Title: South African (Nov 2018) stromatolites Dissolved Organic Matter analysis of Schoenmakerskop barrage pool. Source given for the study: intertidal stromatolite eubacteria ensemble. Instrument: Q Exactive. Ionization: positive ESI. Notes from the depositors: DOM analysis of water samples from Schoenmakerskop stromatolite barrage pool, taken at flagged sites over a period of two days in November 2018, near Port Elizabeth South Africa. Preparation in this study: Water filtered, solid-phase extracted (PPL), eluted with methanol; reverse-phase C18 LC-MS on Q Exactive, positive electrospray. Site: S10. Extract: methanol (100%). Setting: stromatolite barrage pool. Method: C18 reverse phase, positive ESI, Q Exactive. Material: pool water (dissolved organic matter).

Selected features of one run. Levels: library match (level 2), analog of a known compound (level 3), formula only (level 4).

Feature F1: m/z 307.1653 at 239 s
**Dominant (40-100%)** 275.139 [C15H19N2O3+ loss of CH4O]; 307.165 [C16H23N2O4+ precursor]
**Intermediate (10-40%)** 216.126 [C13H16N2O+•]
**Minor (0-10%)** 124.076; 164.131; 188.131; 215.118 [C13H15N2O+ loss of C3H8O3]; 245.130; 247.146; 257.093; 257.129; 263.175; 289.118; 289.154 [C16H21N2O3+ loss of H2O]
-> Likely formula C16H22N2O4 ([M+H]+, ion C16H23N2O4+). (p = 0.75)

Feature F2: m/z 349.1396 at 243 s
**Dominant (40-100%)** 331.129 [C17H19N2O5+ loss of H2O]; 349.139 [C17H21N2O6+ precursor]
**Intermediate (10-40%)** 242.118 [C15H16NO2+]; 257.129 [C15H17N2O2+ loss of C2H4O4]; 270.112 [C16H16NO3+ loss of CH5NO3]; 285.123 [C16H17N2O3+ loss of CH2O2 + H2O]; 286.107 [C16H16NO4+ loss of CH5NO2]; 287.139 [C16H19N2O3+ loss of CH2O3]; 303.134 [C16H19N2O4+ loss of CH2O2]; 314.102 [C17H16NO5+ loss of H2O + NH3]
**Minor (0-10%)** 176.071 [C10H10NO2+]; 212.107 [C14H14NO+]; 214.123; 224.107; 239.120; 240.102 [C15H14NO2+]; 241.109; 244.097 [C14H14NO3+]; 245.130; 258.113 [C15H16NO3+ loss of C2H5NO3]; 259.145 [C15H19N2O2+ loss of C2H2O4]; 260.128; 261.124 [C14H17N2O3+ loss of C3H4O3]; 267.114; 268.097 [C16H14NO3+ loss of CH7NO3]; 269.128 [C16H17N2O2+ loss of CH4O4]; 271.108 [C15H15N2O3+ loss of C2H6O3]; 272.091; 275.138; 289.118 [C15H17N2O4+ loss of C2H4O2]; 304.118; 313.117 [C17H17N2O4+ loss of 2 H2O]; 317.113; 321.144; 331.159; 332.113
-> Ion formula C17H21N2O6+; adduct and structure open. (p = 0.99)

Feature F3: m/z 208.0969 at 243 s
**Dominant (40-100%)** 162.091 [C10H12NO+ loss of CH2O2]; 190.086 [C11H12NO2+ loss of H2O]
**Intermediate (10-40%)** 93.070 [C7H9+]
**Minor (0-10%)** 77.039; 91.054 [C7H7+]; 95.049; 133.052; 134.060; 134.096 [C9H12N+ loss of C2H2O3]; 138.091; 148.075; 208.096 [C11H14NO3+ precursor]
-> Likely formula C11H13NO3 ([M+H]+, ion C11H14NO3+). (p = 0.87)

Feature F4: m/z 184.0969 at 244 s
**Dominant (40-100%)** 124.076 [C7H10NO+ loss of C2H4O2]; 184.097 [C9H14NO3+ precursor]
**Intermediate (10-40%)** 138.091 [C8H12NO+ loss of CH2O2]; 166.086 [C9H12NO2+ loss of H2O]
**Minor (0-10%)** 93.070; 95.085; 96.044; 96.081; 110.060 [C6H8NO+ loss of C3H6O2]; 110.096; 121.065; 122.096; 123.080; 149.060; 156.102
-> Likely formula C9H13NO3 ([M+H]+, ion C9H14NO3+). (p = 0.91).
Candidates for C9H13NO3 [M+H]+, with the chance of each: 7% CC1(C)OC(=O)C2C(=O)NCCC21 | 4% O=C(O)CC12CCCN1C(=O)CC2 (in silico) | 89% none of these

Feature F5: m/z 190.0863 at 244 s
**Dominant (40-100%)** 144.044 [C9H6NO+ loss of C2H6O]
**Intermediate (10-40%)** 162.091 [C10H12NO+ loss of CO]; 190.086 [C11H12NO2+ precursor]
**Minor (0-10%)** 91.054 [C7H7+ loss of C4H5NO2]; 93.070 [C7H9+ loss of C4H3NO2]; 95.049; 106.065; 116.049; 120.045; 133.052; 134.060; 134.096 [C9H12N+ loss of C2O2]; 155.107; 162.055 [C9H8NO2+ loss of C2H4]; 172.039; 173.047
-> Ion formula C11H12NO2+; adduct and structure open. (p = 1.00)

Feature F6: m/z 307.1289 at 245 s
**Dominant (40-100%)** 307.129 [C15H19N2O5+ precursor]
**Intermediate (10-40%)** 247.108 [C13H15N2O3+ loss of C2H4O2]; 265.118 [C13H17N2O4+ loss of C2H2O]; 289.119 [C15H17N2O4+ loss of H2O]
**Minor (0-10%)** 95.049; 107.086; 120.044 [C7H6NO+]; 122.060 [C7H8NO+]; 140.070 [C7H10NO2+]; 168.065 [C8H10NO3+]; 178.086 [C10H12NO2+]; 188.034 [C10H6NO3+]; 188.070 [C11H10NO2+]; 202.086 [C12H12NO2+]; 205.098 [C11H13N2O2+]; 206.081 [C11H12NO3+]; 216.103 [C13H14NO2+ loss of C2H5NO3]; 219.114; 220.098 [C12H14NO3+ loss of C3H5NO2]; 226.086 [C14H12NO2+ loss of CH7NO3]; 229.099; 229.136; 230.081 [C13H12NO3+ loss of C2H7NO2]; 231.114; 243.115; 244.097 [C14H14NO3+ loss of CH5NO2]; 248.090; 261.122; 262.107 [C14H16NO4+ loss of CH3NO]; 263.176; 271.106; 272.092 [C15H14NO4+ loss of H2O + NH3]; 275.104; 275.139; 289.154; 290.103 [C15H16NO5+ loss of NH3]
-> Ion formula C15H19N2O5+; adduct and structure open. (p = 0.98)

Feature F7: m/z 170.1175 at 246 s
**Dominant (40-100%)** 83.086 [C6H11+ loss of C3H5NO2]; 97.101 [C7H13+ loss of C2H3NO2]; 107.086 [C8H11+ loss of CH5NO2]; 124.112 [C8H14N+ loss of CH2O2]; 125.096 [C8H13O+ loss of CH3NO]; 135.080 [C9H11O+ loss of H2O + NH3]; 170.117 [C9H16NO2+ precursor]
**Intermediate (10-40%)** 79.054 [C6H7+ loss of C3H9NO2]; 81.070 [C6H9+ loss of C3H7NO2]; 86.060 [C4H8NO+ loss of C5H8O]; 93.070 [C7H9+ loss of C2H7NO2]; 100.112 [C6H14N+ loss of C3H2O2]; 101.060 [C5H9O2+ loss of C4H7N]; 109.101 [C8H13+ loss of CH3NO2]; 138.091 [C8H12NO+ loss of CH4O]; 142.123 [C8H16NO+ loss of CO]; 153.091 [C9H13O2+ loss of NH3]
**Minor (0-10%)** 82.065; 83.049; 84.081; 85.065 [C5H9O+ loss of C4H7NO]; 91.054; 95.085; 100.039; 100.076 [C5H10NO+ loss of C4H6O]; 109.065; 110.096 [C7H12N+ loss of C2H4O2]; 111.080 [C7H11O+ loss of C2H5NO]; 112.083; 117.070 [C9H9+ loss of 2 H2O + NH3]; 124.076; 142.058; 143.107; 152.016; 152.070; 152.107 [C9H14NO+ loss of H2O]
-> Ion formula C9H16NO2+; adduct and structure open. (p = 1.00)

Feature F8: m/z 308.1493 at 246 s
**Dominant (40-100%)** 290.139 [C16H20NO4+ loss of H2O]
**Intermediate (10-40%)** 244.133 [C15H18NO2+ loss of CH2O2 + H2O]; 308.149 [C16H22NO5+ precursor]
**Minor (0-10%)** 107.086; 112.039; 121.101; 124.039 [C6H6NO2+]; 138.055 [C7H8NO2+]; 150.055; 152.070; 162.055; 176.070; 206.045 [C10H8NO4+]; 216.102; 246.149; 254.117; 262.144; 272.128 [C16H18NO3+ loss of 2 H2O]; 276.145
-> Likely formula C16H21NO5 ([M+H]+, ion C16H22NO5+). (p = 0.92)

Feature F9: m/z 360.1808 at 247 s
**Dominant (40-100%)** 342.171 [C20H24NO4+ loss of H2O]; 360.181 [C20H26NO5+ precursor]
**Minor (0-10%)** 86.097; 95.049; 99.044; 109.065; 116.071; 120.081 [C8H10N+]; 125.060; 136.076; 148.076; 151.075; 177.091; 181.086; 192.028; 213.123; 217.135; 219.101; 220.060; 245.129; 279.123; 282.149; 296.130; 296.165; 297.131; 298.146; 300.160 [C18H22NO3+ loss of C2H4O2]; 307.118; 307.154; 314.141; 314.175 [C19H24NO3+ loss of CH2O2]; 316.195; 324.125; 325.128; 342.141; 343.135
-> Ion formula C20H26NO5+; adduct and structure open. (p = 1.00)

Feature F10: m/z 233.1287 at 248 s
**Dominant (40-100%)** 215.118 [C13H15N2O+ loss of H2O]; 233.129 [C13H17N2O2+ precursor]
**Minor (0-10%)** 86.096; 111.080; 120.081; 131.085; 144.081; 145.084; 155.107; 159.117; 172.100; 173.095; 174.091; 177.103; 187.124; 190.073; 191.119; 192.102 [C11H14NO2+ loss of C2H3N]; 200.094; 205.099
-> Likely formula C13H16N2O2 ([M+H]+, ion C13H17N2O2+). (p = 0.77)

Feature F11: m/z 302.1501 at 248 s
**Dominant (40-100%)** 159.092 [C10H11N2+]; 285.123 [C16H17N2O3+ loss of NH3]
**Intermediate (10-40%)** 86.097; 114.055; 116.071; 130.065; 132.081 [C9H10N+]; 144.081 [C10H10N+]; 170.060 [C11H8NO+]; 232.133
**Minor (0-10%)** 81.070; 99.044; 99.080; 109.065; 125.071; 132.102; 143.118; 160.076; 161.096; 165.055; 171.076; 171.113; 172.076; 179.107; 189.124; 203.106; 207.101; 221.118; 239.119; 249.112; 249.148; 257.128 [C15H17N2O2+ loss of CH3NO]; 267.122; 274.152; 284.094; 284.135
-> Tentative: trp-pro (C16H19N3O3, [M+H]+), NC(Cc1c[nH]c2ccccc12)C(=O)N1CCCC1C(=O)O, or a close isomer. Compound class: Organic acids and derivatives / Carboxylic acids and derivatives.

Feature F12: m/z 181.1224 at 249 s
**Dominant (40-100%)** 125.060 [C7H9O2+ loss of C4H8]; 163.112 [C11H15O+ loss of H2O]
**Intermediate (10-40%)** 83.049 [C5H7O+ loss of C6H10O]; 95.049 [C6H7O+ loss of C5H10O]; 97.065 [C6H9O+ loss of C5H8O]; 121.101; 181.122 [C11H17O2+ precursor]
**Minor (0-10%)** 79.054; 81.034; 81.070; 91.054; 93.070 [C7H9+ loss of C4H8O2]; 97.028 [C5H5O2+ loss of C6H12]; 105.070; 107.049; 107.086 [C8H11+ loss of C3H6O2]; 117.070; 119.085; 120.044; 121.065; 123.080; 125.096; 125.107; 130.078; 135.080 [C9H11O+ loss of C2H6O]; 135.117 [C10H15+ loss of CH2O2]; 139.076; 145.101 [C11H13+ loss of 2 H2O]; 153.091; 163.076
-> Likely formula C11H16O2 ([M+H]+, ion C11H17O2+). (p = 0.95).
Candidates for C11H16O2 [M+H]+, with the chance of each: 10% 3-methyl-1-(7-oxabicyclo[2.2.1]heptan-2-yl)but-2-en-1-one, CC(C)=CC(=O)C1CC2CCC1O2 | 6% 2,2-dimethyl-5,6,7,8-tetrahydro-3H-chromen-4-one, CC1(C)CC(=O)C2=C(CCCC2)O1 | 3% CC(C)=CC(=O)CC1CCCC1=O (in silico) | 81% none of these

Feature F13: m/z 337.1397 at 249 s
**Dominant (40-100%)** 273.122 [C12H19NO6+•]; 301.117 [C16H17N2O4+ loss of 2 H2O]; 319.128 [C16H19N2O5+ loss of H2O]; 337.135 [C16H21N2O6+ precursor]
**Intermediate (10-40%)** 86.096 [C5H12N+]; 93.070 [C7H9+]; 95.049 [C6H7O+]; 123.080 [C8H11O+]; 143.118 [C7H15N2O+]; 144.102 [C7H14NO2+]; 144.122; 161.108 [C10H13N2+]; 171.116 [C13H15+]; 187.111 [C13H15O+]; 191.106 [C12H15O2+]; 196.060 [C9H10NO4+]; 214.071 [C9H12NO5+]; 217.063; 217.097 [C12H13N2O2+]; 231.102 [C14H15O3+]; 245.055; 245.127; 257.092 [C14H13N2O3+ loss of C2H8O3]; 259.105 [C11H17NO6+•]; 263.067 [C12H11N2O5+ loss of C4H10O]; 274.108 [C15H16NO4+ loss of CH5NO2]; 275.102 [C14H15N2O4+ loss of C2H6O2]; 277.112; 287.102 [C15H15N2O4+ loss of CH6O2]; 291.131; 305.113 [C15H17N2O5+ loss of CH4O]; 305.149; 319.092; 319.164
**Minor (0-10%)** 99.044 [C5H7O2+]; 203.104
-> Likely formula C16H20N2O6 ([M+H]+, ion C16H21N2O6+). (p = 0.72).
Candidates for C16H20N2O6 [M+H]+, with the chance of each: 18% O=CC(O)C(O)C(O)C(O)C(=O)NCCc1c[nH]c2ccccc12 | 82% none of these

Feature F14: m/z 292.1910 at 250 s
**Dominant (40-100%)** 274.180 [C17H24NO2+ loss of H2O]; 292.191 [C17H26NO3+ precursor]
**Minor (0-10%)** 81.070; 82.065; 84.081; 86.096; 91.054 [C7H7+]; 95.085; 96.080; 105.070; 107.086; 109.065; 125.096; 126.091; 129.069; 132.081; 134.096; 144.102; 146.096; 148.112; 160.112; 164.106; 172.111; 190.086; 200.128; 204.101; 218.082; 232.095; 239.128; 246.111; 246.147; 256.170; 260.133; 274.080; 274.111; 274.148
-> Likely formula C17H25NO3 ([M+H]+, ion C17H26NO3+). (p = 0.86)

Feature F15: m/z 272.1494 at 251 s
**Dominant (40-100%)** 222.113 [C12H16NO3+ loss of CH6O2]; 240.123 [C12H18NO4+ loss of CH4O]
**Intermediate (10-40%)** 159.149; 165.091 [C10H13O2+]
**Minor (0-10%)** 88.112; 105.070; 114.055 [C5H8NO2+]; 126.055 [C6H8NO2+]; 133.065 [C9H9O+]; 138.055 [C7H8NO2+]; 142.123; 148.112; 151.075; 162.091 [C10H12NO+]; 171.076; 176.107 [C11H14NO+ loss of C2H8O4]; 178.086; 179.070; 185.092; 186.091; 193.086 [C11H13O3+ loss of C2H9NO2]; 194.117; 204.102 [C12H14NO2+ loss of CH8O3]; 226.180; 237.113; 254.092; 254.114; 254.138; 272.148 [C13H22NO5+ precursor]
-> Likely formula C13H21NO5 ([M+H]+, ion C13H22NO5+). (p = 0.95)

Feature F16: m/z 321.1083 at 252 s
**Dominant (40-100%)** 321.108 [C15H17N2O6+ precursor]
**Intermediate (10-40%)** 233.093 [C12H13N2O3+ loss of C3H4O3]; 257.092 [C14H13N2O3+ loss of CH2O2 + H2O]; 260.092 [C14H14NO4+ loss of CH3NO2]; 261.087 [C13H13N2O4+ loss of C2H4O2]; 275.103 [C14H15N2O4+ loss of CH2O2]
**Minor (0-10%)** 154.050 [C7H8NO3+]; 168.065 [C8H10NO3+]; 174.088; 210.076 [C10H12NO4+]; 214.088; 215.081 [C12H11N2O2+]; 216.065 [C12H10NO3+]; 229.100; 230.082 [C13H12NO3+ loss of C2H5NO3]; 232.097 [C13H14NO3+ loss of C2H3NO3]; 234.076 [C12H12NO4+ loss of C3H5NO2]; 241.098 [C14H13N2O2+ loss of CH4O4]; 245.130; 247.110; 258.076 [C14H12NO4+ loss of CH5NO2]; 258.113; 259.107 [C14H15N2O3+ loss of CH2O3]; 261.120; 275.133; 276.087 [C14H14NO5+ loss of CH3NO]; 276.123; 285.120; 286.071 [C15H12NO5+ loss of H2O + NH3]; 289.118; 289.155; 293.113 [C14H17N2O5+ loss of CO]; 303.097 [C15H15N2O5+ loss of H2O]; 303.132; 303.169; 304.082 [C15H14NO6+ loss of NH3]
-> Ion formula C15H17N2O6+; adduct and structure open. (p = 0.98)

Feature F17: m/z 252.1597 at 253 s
**Dominant (40-100%)** 121.065 [C8H9O+]; 149.096 [C10H13O+]
**Intermediate (10-40%)** 206.097; 234.168
**Minor (0-10%)** 91.054; 179.085; 180.081; 191.072; 192.100; 192.138; 192.174; 204.081; 205.088; 206.118; 206.173; 234.074; 234.113
-> Ion formula C14H22NO3+; adduct and structure open. (p = 1.00)

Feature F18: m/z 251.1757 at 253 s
**Dominant (40-100%)** 233.165 [C14H21N2O+ loss of H2O]; 251.175 [C14H23N2O2+ precursor]
**Intermediate (10-40%)** 205.170 [C13H21N2+ loss of CH2O2]
**Minor (0-10%)** 163.123; 164.131; 190.147; 205.122
-> Likely formula C14H22N2O2 ([M+H]+, ion C14H23N2O2+). (p = 0.97)
